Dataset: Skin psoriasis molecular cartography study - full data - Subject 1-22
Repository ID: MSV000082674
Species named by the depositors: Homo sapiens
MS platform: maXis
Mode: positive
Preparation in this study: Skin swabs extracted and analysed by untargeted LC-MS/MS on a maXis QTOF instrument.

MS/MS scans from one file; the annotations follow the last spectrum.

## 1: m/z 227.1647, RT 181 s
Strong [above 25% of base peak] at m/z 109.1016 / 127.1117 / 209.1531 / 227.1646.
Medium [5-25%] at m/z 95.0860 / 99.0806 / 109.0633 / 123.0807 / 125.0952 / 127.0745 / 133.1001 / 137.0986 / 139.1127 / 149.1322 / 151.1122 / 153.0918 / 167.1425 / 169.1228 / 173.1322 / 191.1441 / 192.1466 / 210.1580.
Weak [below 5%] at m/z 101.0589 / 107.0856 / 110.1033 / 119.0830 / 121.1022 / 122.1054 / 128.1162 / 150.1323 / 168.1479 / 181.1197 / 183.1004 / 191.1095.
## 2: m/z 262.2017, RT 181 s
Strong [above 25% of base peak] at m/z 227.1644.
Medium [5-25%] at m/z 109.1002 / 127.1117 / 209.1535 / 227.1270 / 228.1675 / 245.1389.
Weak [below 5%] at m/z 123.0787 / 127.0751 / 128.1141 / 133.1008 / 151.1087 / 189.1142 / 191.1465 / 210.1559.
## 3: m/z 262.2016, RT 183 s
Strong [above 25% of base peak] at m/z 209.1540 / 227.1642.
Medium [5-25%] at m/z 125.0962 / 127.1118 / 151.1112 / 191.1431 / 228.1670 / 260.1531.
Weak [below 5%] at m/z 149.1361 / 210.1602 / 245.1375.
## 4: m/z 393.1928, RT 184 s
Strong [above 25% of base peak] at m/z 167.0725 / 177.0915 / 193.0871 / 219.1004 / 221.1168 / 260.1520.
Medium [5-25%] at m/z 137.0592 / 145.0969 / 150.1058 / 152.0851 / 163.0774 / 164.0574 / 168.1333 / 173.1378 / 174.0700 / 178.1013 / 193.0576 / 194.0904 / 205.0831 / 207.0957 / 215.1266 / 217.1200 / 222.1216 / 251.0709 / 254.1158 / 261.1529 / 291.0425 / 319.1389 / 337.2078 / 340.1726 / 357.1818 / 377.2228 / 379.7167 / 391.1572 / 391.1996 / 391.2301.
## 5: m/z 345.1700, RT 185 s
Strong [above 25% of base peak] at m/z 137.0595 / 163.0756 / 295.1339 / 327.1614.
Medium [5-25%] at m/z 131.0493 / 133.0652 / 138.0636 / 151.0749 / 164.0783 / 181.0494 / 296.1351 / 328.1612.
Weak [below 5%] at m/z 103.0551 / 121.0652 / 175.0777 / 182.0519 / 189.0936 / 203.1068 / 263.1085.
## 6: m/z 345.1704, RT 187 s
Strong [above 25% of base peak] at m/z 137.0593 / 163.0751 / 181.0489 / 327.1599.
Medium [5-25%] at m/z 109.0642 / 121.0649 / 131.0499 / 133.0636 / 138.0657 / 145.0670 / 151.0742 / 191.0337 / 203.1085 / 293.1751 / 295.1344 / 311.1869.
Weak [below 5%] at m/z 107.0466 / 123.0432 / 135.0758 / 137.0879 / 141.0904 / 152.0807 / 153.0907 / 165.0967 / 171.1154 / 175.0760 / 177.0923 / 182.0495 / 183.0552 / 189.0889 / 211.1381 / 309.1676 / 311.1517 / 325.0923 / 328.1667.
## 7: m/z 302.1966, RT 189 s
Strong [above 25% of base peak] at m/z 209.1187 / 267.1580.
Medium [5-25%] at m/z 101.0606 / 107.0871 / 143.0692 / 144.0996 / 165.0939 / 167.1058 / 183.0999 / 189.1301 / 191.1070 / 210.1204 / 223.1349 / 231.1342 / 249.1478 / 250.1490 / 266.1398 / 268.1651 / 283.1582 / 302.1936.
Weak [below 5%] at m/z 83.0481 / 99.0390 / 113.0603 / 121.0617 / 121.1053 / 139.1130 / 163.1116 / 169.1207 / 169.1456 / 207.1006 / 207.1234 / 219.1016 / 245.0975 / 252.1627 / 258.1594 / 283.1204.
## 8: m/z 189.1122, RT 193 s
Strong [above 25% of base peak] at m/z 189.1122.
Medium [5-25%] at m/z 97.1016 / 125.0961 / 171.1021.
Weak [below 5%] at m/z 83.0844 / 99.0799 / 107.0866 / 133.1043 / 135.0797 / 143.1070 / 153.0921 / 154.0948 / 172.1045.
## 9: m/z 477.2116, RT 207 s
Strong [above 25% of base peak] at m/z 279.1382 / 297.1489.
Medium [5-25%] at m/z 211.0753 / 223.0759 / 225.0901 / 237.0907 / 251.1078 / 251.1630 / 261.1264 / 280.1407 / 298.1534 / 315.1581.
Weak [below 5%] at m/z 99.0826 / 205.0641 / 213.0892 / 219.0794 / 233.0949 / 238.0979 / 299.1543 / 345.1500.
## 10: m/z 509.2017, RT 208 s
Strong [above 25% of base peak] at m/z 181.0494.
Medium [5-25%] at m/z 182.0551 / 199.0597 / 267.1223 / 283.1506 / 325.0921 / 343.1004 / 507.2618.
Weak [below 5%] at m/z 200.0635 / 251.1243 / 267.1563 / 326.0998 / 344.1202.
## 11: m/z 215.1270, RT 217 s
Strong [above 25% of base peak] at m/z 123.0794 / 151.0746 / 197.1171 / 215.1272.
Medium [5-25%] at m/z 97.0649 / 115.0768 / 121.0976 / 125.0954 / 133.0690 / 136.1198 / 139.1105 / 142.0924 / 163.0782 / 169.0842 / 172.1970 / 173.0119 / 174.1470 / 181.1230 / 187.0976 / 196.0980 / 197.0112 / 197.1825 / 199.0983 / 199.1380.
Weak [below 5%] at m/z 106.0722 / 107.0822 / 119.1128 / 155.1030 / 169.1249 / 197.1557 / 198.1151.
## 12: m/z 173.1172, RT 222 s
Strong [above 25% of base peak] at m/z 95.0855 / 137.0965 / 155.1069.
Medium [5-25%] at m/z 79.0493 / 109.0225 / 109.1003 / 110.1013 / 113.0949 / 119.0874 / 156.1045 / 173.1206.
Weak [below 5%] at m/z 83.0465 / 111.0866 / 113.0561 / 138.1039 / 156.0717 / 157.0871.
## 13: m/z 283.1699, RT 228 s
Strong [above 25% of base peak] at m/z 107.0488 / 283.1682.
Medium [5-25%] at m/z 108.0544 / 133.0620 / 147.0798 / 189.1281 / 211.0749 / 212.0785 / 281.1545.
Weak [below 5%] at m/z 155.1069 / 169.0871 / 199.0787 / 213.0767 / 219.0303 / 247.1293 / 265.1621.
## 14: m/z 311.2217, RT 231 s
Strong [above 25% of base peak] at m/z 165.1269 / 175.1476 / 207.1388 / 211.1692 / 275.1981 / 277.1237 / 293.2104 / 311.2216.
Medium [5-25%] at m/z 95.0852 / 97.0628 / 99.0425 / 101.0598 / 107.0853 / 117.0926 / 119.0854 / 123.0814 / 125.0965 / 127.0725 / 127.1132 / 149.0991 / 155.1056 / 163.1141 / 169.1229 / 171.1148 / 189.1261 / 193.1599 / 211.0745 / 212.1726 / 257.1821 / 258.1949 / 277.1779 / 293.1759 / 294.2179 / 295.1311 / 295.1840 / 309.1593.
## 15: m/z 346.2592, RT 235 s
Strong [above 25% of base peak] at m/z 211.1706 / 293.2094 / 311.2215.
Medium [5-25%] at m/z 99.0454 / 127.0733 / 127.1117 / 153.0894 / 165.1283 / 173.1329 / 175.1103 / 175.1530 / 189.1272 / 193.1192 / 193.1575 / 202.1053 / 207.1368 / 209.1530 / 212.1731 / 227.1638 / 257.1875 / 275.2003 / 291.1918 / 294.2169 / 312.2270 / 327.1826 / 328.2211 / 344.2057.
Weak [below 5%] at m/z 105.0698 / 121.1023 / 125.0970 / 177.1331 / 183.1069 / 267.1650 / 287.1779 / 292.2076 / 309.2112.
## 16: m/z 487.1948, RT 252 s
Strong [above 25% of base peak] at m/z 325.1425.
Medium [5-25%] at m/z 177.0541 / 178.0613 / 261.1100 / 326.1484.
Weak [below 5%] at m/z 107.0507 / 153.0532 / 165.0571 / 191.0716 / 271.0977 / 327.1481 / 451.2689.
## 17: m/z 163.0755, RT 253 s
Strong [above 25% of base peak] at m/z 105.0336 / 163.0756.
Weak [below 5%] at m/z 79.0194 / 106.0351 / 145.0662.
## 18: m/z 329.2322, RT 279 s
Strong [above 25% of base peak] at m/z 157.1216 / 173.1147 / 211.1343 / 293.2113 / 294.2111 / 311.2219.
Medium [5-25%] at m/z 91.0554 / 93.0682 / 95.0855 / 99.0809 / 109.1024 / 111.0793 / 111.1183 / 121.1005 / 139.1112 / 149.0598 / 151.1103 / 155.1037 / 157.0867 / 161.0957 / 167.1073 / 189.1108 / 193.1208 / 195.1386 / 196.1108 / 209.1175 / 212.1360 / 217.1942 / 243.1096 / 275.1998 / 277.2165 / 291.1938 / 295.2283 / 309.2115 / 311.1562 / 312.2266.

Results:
1 (227.1647): Ion formula C13H23O3+; adduct and structure open. Confidence 1.00.
Peak assignments: 95.0860 = C7H11+ (loss of C6H12O3); 99.0806 = C6H11O+ (loss of C7H12O2); 109.1016 = C8H13+ (loss of C5H10O3); 123.0807 = C8H11O+ (loss of C5H12O2); 125.0952 = C8H13O+ (loss of C5H10O2); 127.0745 = C7H11O2+ (loss of C6H12O); 127.1117 = C8H15O+ (loss of C5H8O2); 133.1001 = C10H13+ (loss of C3H10O3); 139.1127 = C9H15O+ (loss of C4H8O2); 149.1322 = C11H17+ (loss of C2H6O3); 151.1122 = C10H15O+ (loss of C3H8O2); 153.0918 = C9H13O2+ (loss of C4H10O); 167.1425 = C11H19O+ (loss of C2H4O2); 169.1228 = C10H17O2+ (loss of C3H6O); 173.1322 = C13H17+ (loss of 3 H2O); 183.1004 = C10H15O3+ (loss of C3H8); 191.1441 = C13H19O+ (loss of 2 H2O); 209.1531 = C13H21O2+ (loss of H2O); 227.1646 = C13H23O3+ (precursor)
2 (262.2017): Ion C13H28NO4+, likely [M+NH4]+ of C13H24O4; structure open. Confidence 0.98.
Peak assignments: 109.1002 = C8H13+ (loss of C5H15NO4); 127.1117 = C8H15O+ (loss of C5H13NO3); 209.1535 = C13H21O2+ (loss of 2 H2O + NH3); 227.1644 = C13H23O3+ (loss of H2O + NH3)
3 (262.2016): Ion C13H28NO4+, likely [M+NH4]+ of C13H24O4; structure open. Confidence 0.96.
Peak assignments: 125.0962 = C8H13O+ (loss of C5H15NO3); 127.1118 = C8H15O+ (loss of C5H13NO3); 151.1112 = C10H15O+ (loss of C3H13NO3); 191.1431 = C13H19O+ (loss of H9NO3); 209.1540 = C13H21O2+ (loss of 2 H2O + NH3); 227.1642 = C13H23O3+ (loss of H2O + NH3)
4 (393.1928): Unassigned.
5 (345.1700): Ion formula C20H25O5+; adduct and structure open. Likely class: Dibenzylbutane lignans.
Peak assignments: 103.0551 = C8H7+; 131.0493 = C9H7O+; 133.0652 = C9H9O+; 137.0595 = C8H9O2+; 151.0749 = C9H11O2+ (loss of C11H14O3); 163.0756 = C10H11O2+ (loss of C10H14O3); 181.0494 = C9H9O4+ (loss of C11H16O); 203.1068 = C13H15O2+ (loss of C7H10O3); 263.1085 = C18H15O2+ (loss of C2H10O3); 295.1339 = C19H19O3+ (loss of CH6O2); 327.1614 = C20H23O4+ (loss of H2O)
6 (345.1704): Ion formula C20H25O5+; adduct and structure open. Likely class: Dibenzylbutane lignans. Confidence 1.00.
Peak assignments: 109.0642 = C7H9O+; 121.0649 = C8H9O+; 131.0499 = C9H7O+; 133.0636 = C9H9O+; 137.0593 = C8H9O2+; 141.0904 = C8H13O2+; 151.0742 = C9H11O2+ (loss of C11H14O3); 153.0907 = C9H13O2+ (loss of C11H12O3); 163.0751 = C10H11O2+ (loss of C10H14O3); 175.0760 = C11H11O2+ (loss of C9H14O3); 177.0923 = C11H13O2+ (loss of C9H12O3); 181.0489 = C9H9O4+ (loss of C11H16O); 191.0337 = C10H7O4+ (loss of C10H18O); 295.1344 = C19H19O3+ (loss of CH6O2); 327.1599 = C20H23O4+ (loss of H2O)
7 (302.1966): Ion C15H28NO5+, likely [M+NH4]+ of C15H24O5; structure open.
Peak assignments: 101.0606 = C5H9O2+; 143.0692 = C7H11O3+ (loss of C8H17NO2); 163.1116 = C11H15O+ (loss of C4H13NO4); 167.1058 = C10H15O2+ (loss of C5H13NO3); 191.1070 = C12H15O2+ (loss of C3H13NO3); 207.1006 = C12H15O3+ (loss of C3H13NO2); 207.1234 = C9H19O5+ (loss of C6H9N); 209.1187 = C12H17O3+ (loss of C3H11NO2); 249.1478 = C15H21O3+ (loss of 2 H2O + NH3); 267.1580 = C15H23O4+ (loss of H2O + NH3); 268.1651 = C15H24O4+•; 302.1936 = C15H28NO5+ (precursor)
8 (189.1122): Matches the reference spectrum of Azelaic acid. Formula C9H16O4, ion [M+H]+, structure O=C(O)CCCCCCCC(=O)O. Lipid shorthand: FA 9:1;O2. Compound class: Lipids and lipid-like molecules > Fatty Acyls.
Peak assignments: 83.0844 = C6H11+ (loss of C3H6O4); 97.1016 = C7H13+ (loss of C2H4O4); 107.0866 = C8H11+ (loss of CH6O4); 125.0961 = C8H13O+ (loss of CH2O2 + H2O); 135.0797 = C9H11O+ (loss of 3 H2O); 143.1070 = C8H15O2+ (loss of CH2O2); 153.0921 = C9H13O2+ (loss of 2 H2O); 171.1021 = C9H15O3+ (loss of H2O); 189.1122 = C9H17O4+ (precursor)
9 (477.2116): Ion C25H33O9+, likely [M+H]+ of C25H32O9; structure open. Confidence 0.97.
Peak assignments: 211.0753 = C14H11O2+; 223.0759 = C15H11O2+; 225.0901 = C15H13O2+; 233.0949 = C17H13O+; 237.0907 = C16H13O2+; 251.1078 = C17H15O2+; 251.1630 = C15H23O3+; 261.1264 = C19H17O+; 279.1382 = C19H19O2+ (loss of C6H14O7); 297.1489 = C19H21O3+ (loss of C6H12O6); 315.1581 = C19H23O4+ (loss of C6H10O5)
10 (509.2017): Ion C25H33O11+, likely [M+H]+ of C25H32O11; structure open. Likely class: Tannins. Confidence 0.92.
Peak assignments: 181.0494 = C9H9O4+; 199.0597 = C9H11O5+; 267.1223 = C14H19O5+; 325.0921 = C15H17O8+ (loss of C10H16O3); 343.1004 = C15H19O9+ (loss of C10H14O2)
11 (215.1270): Ion formula C11H19O4+; adduct and structure open.
Peak assignments: 97.0649 = C6H9O+ (loss of C5H10O3); 123.0794 = C8H11O+ (loss of C3H8O3); 125.0954 = C8H13O+ (loss of C3H6O3); 139.1105 = C9H15O+ (loss of C2H4O3); 151.0746 = C9H11O2+ (loss of C2H8O2); 187.0976 = C9H15O4+ (loss of C2H4); 197.1171 = C11H17O3+ (loss of H2O); 215.1272 = C11H19O4+ (precursor)
12 (173.1172): Ion C9H17O3+, likely [M+H]+ of C9H16O3; structure open. Confidence 0.87.
Peak assignments: 95.0855 = C7H11+ (loss of C2H6O3); 109.1003 = C8H13+ (loss of CH2O2 + H2O); 113.0949 = C7H13O+ (loss of C2H4O2); 137.0965 = C9H13O+ (loss of 2 H2O); 155.1069 = C9H15O2+ (loss of H2O)
13 (283.1699): Ion formula C19H23O2+; adduct and structure open. Possibly formed in the source. Confidence 1.00.
Peak assignments: 107.0488 = C7H7O+ (loss of C12H16O); 147.0798 = C10H11O+ (loss of C9H12O); 189.1281 = C13H17O+ (loss of C6H6O); 211.0749 = C14H11O2+ (loss of C5H12); 283.1682 = C19H23O2+ (precursor)
14 (311.2217): Ion formula C18H31O4+; adduct and structure open. Confidence 0.99.
Peak assignments: 95.0852 = C7H11+; 101.0598 = C5H9O2+; 107.0853 = C8H11+; 119.0854 = C9H11+ (loss of C9H20O4); 123.0814 = C8H11O+ (loss of C10H20O3); 125.0965 = C8H13O+ (loss of C10H18O3); 155.1056 = C9H15O2+ (loss of C9H16O2); 165.1269 = C11H17O+ (loss of C7H14O3); 169.1229 = C10H17O2+ (loss of C8H14O2); 175.1476 = C13H19+ (loss of C5H12O4); 193.1599 = C13H21O+ (loss of C5H10O3); 207.1388 = C13H19O2+ (loss of C5H12O2); 211.1692 = C13H23O2+ (loss of C5H8O2); 277.1779 = C17H25O3+ (loss of CH6O); 293.2104 = C18H29O3+ (loss of H2O); 294.2179 = C18H30O3+•; 311.2216 = C18H31O4+ (precursor)
15 (346.2592): Ion C18H36NO5+, likely [M+NH4]+ of C18H32O5; structure open.
Peak assignments: 105.0698 = C8H9+; 121.1023 = C9H13+; 125.0970 = C8H13O+; 127.1117 = C8H15O+; 165.1283 = C11H17O+ (loss of C7H19NO4); 173.1329 = C13H17+ (loss of C5H19NO5); 189.1272 = C13H17O+ (loss of C5H19NO4); 211.1706 = C13H23O2+ (loss of C5H13NO3); 227.1638 = C13H23O3+ (loss of C5H13NO2); 275.2003 = C18H27O2+ (loss of H9NO3); 293.2094 = C18H29O3+ (loss of 2 H2O + NH3); 311.2215 = C18H31O4+ (loss of H2O + NH3)
16 (487.1948): Unknown.
17 (163.0755): Ion formula C10H11O2+; adduct and structure open.
Peak assignments: 105.0336 = C7H5O+ (loss of C3H6O); 163.0756 = C10H11O2+ (precursor)
Possible structures (probability): Allyl benzoate, C=CCOC(=O)c1ccccc1 as [M+H]+, p=0.21; Benzoylacetone, CC(=O)CC(=O)c1ccccc1 as [M+H]+, p=0.11; 3-hydroxypropyl benzoate, O=C(OCCCO)c1ccccc1 as [M+H-H2O]+, p=0.06; none of these, p=0.62
18 (329.2322): Ion C18H33O5+, likely [M+H]+ of C18H32O5; structure open. Confidence 0.82.
Peak assignments: 91.0554 = C7H7+; 95.0855 = C7H11+; 99.0809 = C6H11O+; 111.0793 = C7H11O+; 121.1005 = C9H13+; 139.1112 = C9H15O+ (loss of C9H18O4); 149.0598 = C9H9O2+ (loss of C9H24O3); 157.0867 = C8H13O3+ (loss of C10H20O2); 157.1216 = C9H17O2+ (loss of C9H16O3); 161.0957 = C11H13O+ (loss of C7H20O4); 167.1073 = C10H15O2+ (loss of C8H18O3); 189.1108 = C9H17O4+ (loss of C9H16O); 195.1386 = C12H19O2+ (loss of C6H14O3); 211.1343 = C12H19O3+ (loss of C6H14O2); 217.1942 = C16H25+ (loss of C2H8O5); 275.1998 = C18H27O2+ (loss of 3 H2O); 293.2113 = C18H29O3+ (loss of 2 H2O); 311.2219 = C18H31O4+ (loss of H2O)
